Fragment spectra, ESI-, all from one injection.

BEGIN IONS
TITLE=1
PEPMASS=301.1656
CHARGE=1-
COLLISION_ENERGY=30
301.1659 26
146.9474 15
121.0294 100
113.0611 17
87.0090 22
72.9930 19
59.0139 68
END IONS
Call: Composition C15H25O6-; not identified further. tR 1216 s.
Peaks:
301.1659 = C15H25O6- (precursor)
121.0294 = C7H5O2-
113.0611 = C6H9O2-
87.0090 = C3H3O3-
72.9930 = C2HO3-
59.0139 = C2H3O2-

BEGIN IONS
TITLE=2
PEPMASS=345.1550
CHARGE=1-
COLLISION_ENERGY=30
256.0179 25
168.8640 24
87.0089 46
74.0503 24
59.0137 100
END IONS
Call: Composition C16H25O8-; not identified further. tR 1216 s.
Peaks:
87.0089 = C3H3O3-
59.0137 = C2H3O2-

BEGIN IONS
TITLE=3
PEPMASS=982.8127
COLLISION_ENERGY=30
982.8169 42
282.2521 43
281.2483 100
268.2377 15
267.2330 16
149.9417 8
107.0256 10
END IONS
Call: Not annotated. tR 1217 s.

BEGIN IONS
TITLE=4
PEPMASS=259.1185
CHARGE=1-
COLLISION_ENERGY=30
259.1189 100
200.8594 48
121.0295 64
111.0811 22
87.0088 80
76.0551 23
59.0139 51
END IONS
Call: Composition C12H19O6-; not identified further. tR 1217 s.
Peaks:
259.1189 = C12H19O6- (precursor)
121.0295 = C7H5O2-
111.0811 = C7H11O-
87.0088 = C3H3O3-
59.0139 = C2H3O2-

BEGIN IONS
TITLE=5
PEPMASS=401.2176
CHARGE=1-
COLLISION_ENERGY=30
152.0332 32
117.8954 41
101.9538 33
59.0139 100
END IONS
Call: Composition C20H33O8-; not identified further. tR 1218 s.
Peaks:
59.0139 = C2H3O2-

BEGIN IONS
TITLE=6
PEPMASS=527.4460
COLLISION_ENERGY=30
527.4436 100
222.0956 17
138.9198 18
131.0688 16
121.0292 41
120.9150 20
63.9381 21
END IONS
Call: No confident match or formula. tR 1218 s.

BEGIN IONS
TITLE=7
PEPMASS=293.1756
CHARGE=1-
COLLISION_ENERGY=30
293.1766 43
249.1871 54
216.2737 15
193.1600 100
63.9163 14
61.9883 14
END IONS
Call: Composition C17H25O4-; not identified further. tR 1219 s.
Peaks:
293.1766 = C17H25O4- (precursor)
193.1600 = C13H21O-

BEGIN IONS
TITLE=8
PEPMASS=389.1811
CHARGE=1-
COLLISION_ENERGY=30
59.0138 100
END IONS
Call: Composition C18H29O9-; not identified further. tR 1219 s.
Peaks:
59.0138 = C2H3O2-

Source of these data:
Mass spectrometer: Thermo Orbitrap ID-X Tribrid
Run type: pooled QC
Method: negative mode lipidomics, C18
Run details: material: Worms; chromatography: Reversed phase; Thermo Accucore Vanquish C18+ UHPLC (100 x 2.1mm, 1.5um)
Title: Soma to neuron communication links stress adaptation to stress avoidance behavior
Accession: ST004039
